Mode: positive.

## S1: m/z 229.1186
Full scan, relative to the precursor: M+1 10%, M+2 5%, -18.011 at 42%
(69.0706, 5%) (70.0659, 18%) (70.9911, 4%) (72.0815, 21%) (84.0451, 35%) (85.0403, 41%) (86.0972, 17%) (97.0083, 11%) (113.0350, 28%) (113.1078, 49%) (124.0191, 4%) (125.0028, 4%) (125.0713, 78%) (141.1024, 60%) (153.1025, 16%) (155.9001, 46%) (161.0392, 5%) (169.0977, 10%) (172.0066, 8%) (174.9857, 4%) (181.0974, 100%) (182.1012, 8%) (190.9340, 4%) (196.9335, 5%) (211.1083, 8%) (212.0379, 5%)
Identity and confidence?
C10H17N2O4+; most likely C10H16N2O4 as [M+H]+. No structure assigned. Class: Carboxylic acids and derivatives. (p = 0.96). RT = 2.8 min CE 55.

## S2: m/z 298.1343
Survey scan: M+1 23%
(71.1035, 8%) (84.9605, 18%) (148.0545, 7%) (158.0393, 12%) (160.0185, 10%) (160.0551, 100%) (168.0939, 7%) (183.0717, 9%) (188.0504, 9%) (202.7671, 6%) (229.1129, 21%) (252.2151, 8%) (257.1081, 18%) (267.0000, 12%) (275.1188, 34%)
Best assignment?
Unknown. RT = 2.7 min CE 55.

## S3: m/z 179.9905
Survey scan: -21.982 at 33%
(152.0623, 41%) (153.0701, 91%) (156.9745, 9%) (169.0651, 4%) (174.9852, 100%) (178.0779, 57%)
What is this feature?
No confident match or formula. RT = 2.6 min CE 55.

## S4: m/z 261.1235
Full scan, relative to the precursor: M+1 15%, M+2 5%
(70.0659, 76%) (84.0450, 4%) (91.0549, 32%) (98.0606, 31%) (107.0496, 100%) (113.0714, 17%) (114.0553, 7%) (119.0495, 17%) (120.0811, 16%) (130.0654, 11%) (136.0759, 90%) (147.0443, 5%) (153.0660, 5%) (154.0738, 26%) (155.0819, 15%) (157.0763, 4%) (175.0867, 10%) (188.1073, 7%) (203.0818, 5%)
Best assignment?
[M+H]+, C14H16N2O3, c1cc(O)ccc1CC1N=C(O)C2CCCN2C1=O, cyclo(tyrosyl-prolyl) [level 2]. RT = 2.8 min CE 55.

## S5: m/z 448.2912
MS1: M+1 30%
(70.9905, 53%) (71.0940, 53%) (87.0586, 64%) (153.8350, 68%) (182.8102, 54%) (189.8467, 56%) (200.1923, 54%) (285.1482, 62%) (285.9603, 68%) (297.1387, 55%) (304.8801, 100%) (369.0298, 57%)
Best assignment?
Not annotated. RT = 2.5 min CE 55.

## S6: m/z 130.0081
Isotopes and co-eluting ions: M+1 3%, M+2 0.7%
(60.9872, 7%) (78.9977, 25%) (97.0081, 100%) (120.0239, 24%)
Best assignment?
Not annotated. RT = 2.9 min CE 55.

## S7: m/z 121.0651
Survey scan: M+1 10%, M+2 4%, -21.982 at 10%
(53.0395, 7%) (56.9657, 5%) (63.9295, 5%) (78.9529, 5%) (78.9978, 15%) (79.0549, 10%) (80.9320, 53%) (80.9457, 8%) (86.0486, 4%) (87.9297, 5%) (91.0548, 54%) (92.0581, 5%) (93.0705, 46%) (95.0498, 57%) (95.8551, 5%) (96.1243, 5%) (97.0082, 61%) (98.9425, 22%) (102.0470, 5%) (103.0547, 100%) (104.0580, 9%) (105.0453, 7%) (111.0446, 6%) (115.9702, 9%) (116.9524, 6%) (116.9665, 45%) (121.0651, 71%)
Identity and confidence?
The ion is C8H9O+. (p = 0.97). RT = 2.6 min CE 55.

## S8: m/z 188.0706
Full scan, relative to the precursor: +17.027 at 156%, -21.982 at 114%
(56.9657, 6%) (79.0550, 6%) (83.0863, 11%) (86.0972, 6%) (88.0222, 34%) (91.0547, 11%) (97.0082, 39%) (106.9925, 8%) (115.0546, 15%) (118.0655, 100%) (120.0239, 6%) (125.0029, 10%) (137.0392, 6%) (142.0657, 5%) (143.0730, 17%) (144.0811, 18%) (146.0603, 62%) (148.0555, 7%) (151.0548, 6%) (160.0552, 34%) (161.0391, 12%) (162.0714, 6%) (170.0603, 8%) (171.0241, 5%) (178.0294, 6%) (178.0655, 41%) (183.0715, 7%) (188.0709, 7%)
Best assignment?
The ion is C11H10NO2+. (p = 1.00). RT = 2.8 min CE 55.

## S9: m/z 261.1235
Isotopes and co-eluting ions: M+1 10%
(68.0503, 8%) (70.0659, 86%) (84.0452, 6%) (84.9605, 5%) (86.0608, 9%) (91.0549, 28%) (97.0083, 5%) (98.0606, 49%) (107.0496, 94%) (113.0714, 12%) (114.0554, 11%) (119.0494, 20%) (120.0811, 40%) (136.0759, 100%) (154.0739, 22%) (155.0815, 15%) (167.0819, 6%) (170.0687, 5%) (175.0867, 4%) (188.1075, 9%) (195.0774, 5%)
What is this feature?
[M+H]+ of C14H16N2O3: cyclo(tyrosyl-prolyl), O=C1NC(Cc2ccc(O)cc2)C(=O)N2CCCC12, or an isomer much like it. Class: Carboxylic acids and derivatives. (p = 0.97). RT = 2.3 min CE 55.
Chance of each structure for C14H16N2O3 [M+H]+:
  0.97 cyclo(tyrosyl-prolyl), O=C1NC(Cc2ccc(O)cc2)C(=O)N2CCCC12
  0.03 something else

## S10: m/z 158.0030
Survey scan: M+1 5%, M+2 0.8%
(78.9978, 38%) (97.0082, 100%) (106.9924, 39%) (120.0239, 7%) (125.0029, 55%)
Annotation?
No confident match or formula. RT = 2.3 min CE 55.

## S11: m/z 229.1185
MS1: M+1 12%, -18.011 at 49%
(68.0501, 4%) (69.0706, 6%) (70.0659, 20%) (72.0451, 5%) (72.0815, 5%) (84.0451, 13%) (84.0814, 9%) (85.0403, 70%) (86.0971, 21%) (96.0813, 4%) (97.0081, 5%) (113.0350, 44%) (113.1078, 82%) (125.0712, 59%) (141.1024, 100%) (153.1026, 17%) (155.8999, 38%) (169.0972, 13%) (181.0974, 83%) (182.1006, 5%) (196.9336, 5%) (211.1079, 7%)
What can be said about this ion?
C10H17N2O4+; most likely C10H16N2O4 as [M+H]+. No structure assigned. (p = 0.97). RT = 2.9 min CE 55.

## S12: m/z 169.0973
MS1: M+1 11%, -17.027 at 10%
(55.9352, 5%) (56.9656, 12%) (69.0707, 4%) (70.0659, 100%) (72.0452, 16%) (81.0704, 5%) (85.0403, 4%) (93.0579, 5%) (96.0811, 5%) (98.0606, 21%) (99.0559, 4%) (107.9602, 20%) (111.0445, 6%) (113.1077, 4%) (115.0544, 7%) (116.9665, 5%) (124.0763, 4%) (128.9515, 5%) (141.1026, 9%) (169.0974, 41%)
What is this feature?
C8H13N2O2+; most likely C8H12N2O2 as [M+H]+. No structure assigned. Class: Carboxylic acids and derivatives. (p = 0.96). RT = 2.3 min CE 55.
Chance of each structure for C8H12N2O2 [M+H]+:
  0.49 Cyclo(-Ala-Pro), CC1N=C(O)C2CCCN2C1=O
  0.09 3-methyl-6-prop-1-en-2-ylpiperazine-2,5-dione, C=C(C)C1NC(=O)C(C)NC1=O
  0.06 3-cyclopropyl-6-methylpiperazine-2,5-dione, CC1NC(=O)C(C2CC2)NC1=O
  0.03 3-methyl-6-prop-2-enylpiperazine-2,5-dione, C=CCC1NC(=O)C(C)NC1=O
  0.33 something else

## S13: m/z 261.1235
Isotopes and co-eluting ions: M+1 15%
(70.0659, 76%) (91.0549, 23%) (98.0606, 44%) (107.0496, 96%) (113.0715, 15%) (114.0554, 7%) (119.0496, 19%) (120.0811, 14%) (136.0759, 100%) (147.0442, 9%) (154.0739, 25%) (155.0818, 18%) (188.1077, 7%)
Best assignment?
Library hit: cyclo(tyrosyl-prolyl); C14H16N2O3; [M+H]+; O=C1C(Cc2ccc(O)cc2)N=C(O)C2CCCN12. RT = 3.0 min CE 55.

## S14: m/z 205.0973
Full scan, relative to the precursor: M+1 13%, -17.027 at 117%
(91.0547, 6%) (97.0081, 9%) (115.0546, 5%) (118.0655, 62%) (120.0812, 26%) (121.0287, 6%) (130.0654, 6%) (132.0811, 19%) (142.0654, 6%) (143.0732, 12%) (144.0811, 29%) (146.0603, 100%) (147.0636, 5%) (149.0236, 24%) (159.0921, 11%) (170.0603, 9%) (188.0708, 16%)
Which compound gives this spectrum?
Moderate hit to Tryptophan, c12ccccc1[nH]cc2CC(N)C(=O)O; C11H12N2O2 as [M+H]+. The formula is firmer than the structure. RT = 2.4 min CE 55.

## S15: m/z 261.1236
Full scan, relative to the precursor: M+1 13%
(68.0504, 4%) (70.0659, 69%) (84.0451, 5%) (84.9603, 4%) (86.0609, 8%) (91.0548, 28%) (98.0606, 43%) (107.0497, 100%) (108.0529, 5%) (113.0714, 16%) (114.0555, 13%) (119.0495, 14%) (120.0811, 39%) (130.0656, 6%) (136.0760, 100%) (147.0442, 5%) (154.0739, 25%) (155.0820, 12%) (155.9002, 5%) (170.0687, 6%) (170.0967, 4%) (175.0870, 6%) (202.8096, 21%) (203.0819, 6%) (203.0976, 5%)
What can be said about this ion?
[M+H]+ of C14H16N2O3: cyclo(tyrosyl-prolyl), O=C1NC(Cc2ccc(O)cc2)C(=O)N2CCCC12, or an isomer much like it. (p = 0.96). RT = 2.5 min CE 55.
Chance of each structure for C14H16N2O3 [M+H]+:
  0.96 cyclo(tyrosyl-prolyl), O=C1NC(Cc2ccc(O)cc2)C(=O)N2CCCC12
  0.04 something else

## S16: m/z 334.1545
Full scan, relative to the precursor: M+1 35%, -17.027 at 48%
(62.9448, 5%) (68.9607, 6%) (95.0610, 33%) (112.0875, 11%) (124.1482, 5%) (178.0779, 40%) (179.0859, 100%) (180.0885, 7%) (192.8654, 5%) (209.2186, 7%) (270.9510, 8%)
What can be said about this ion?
C20H20N3O2+; most likely C20H19N3O2 as [M+H]+. No structure assigned. (p = 0.97). RT = 3.0 min CE 55.
Chance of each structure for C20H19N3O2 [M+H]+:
  0.30 O=C(NCCc1cnc[nH]1)OCC1c2ccccc2-c2ccccc21
  0.70 something else

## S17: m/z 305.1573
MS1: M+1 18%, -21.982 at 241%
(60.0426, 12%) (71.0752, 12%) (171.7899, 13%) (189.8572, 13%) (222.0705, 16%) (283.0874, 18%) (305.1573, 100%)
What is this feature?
Not annotated. RT = 3.0 min CE 55.

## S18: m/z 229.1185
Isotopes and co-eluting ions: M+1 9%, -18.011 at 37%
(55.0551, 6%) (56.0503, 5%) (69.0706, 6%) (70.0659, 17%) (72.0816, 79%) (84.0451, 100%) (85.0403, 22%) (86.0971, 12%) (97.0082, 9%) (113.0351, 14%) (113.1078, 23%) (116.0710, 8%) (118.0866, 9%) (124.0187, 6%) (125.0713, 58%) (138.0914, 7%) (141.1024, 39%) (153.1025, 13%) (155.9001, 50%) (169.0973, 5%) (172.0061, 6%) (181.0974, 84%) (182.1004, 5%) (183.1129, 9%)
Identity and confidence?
C10H17N2O4+; most likely C10H16N2O4 as [M+H]+. No structure assigned. (p = 0.97). RT = 2.4 min CE 55.

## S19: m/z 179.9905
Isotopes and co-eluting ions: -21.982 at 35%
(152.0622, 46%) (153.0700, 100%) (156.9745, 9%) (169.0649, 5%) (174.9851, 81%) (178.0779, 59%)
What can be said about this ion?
No annotation. RT = 2.2 min CE 55.

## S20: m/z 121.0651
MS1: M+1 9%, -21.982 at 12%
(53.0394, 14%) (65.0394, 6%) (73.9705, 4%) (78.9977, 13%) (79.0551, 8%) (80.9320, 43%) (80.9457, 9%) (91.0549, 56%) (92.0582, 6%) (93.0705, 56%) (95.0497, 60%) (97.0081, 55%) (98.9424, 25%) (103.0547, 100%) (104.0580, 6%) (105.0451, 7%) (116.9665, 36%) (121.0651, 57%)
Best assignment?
The ion is C8H9O+. (p = 0.99). RT = 2.4 min CE 55.

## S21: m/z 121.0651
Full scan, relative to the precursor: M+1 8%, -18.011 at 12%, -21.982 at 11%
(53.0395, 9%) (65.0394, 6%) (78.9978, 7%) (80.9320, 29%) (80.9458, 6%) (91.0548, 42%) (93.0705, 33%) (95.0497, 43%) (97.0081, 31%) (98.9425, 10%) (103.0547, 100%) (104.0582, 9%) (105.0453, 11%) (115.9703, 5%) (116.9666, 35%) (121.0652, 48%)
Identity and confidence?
The ion is C8H9O+. (p = 0.99). RT = 2.3 min CE 55.

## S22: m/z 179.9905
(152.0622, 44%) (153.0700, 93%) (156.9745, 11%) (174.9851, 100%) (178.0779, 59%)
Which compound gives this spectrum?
Unassigned. RT = 2.8 min CE 55.

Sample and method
Organism or sample type: Bacteroides fragilis
Instrument: Thermo Q-Exactive HF
Preparation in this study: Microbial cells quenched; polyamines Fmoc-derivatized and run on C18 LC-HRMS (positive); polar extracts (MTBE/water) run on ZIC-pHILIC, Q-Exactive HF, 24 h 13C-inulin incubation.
Method: Fmoc-derivatization-LC-HRMS
Strain: ATCC 25285
Time: 24 h
Material: microbial cells
Treatment: 13C-labelled inulin tracer
Dataset: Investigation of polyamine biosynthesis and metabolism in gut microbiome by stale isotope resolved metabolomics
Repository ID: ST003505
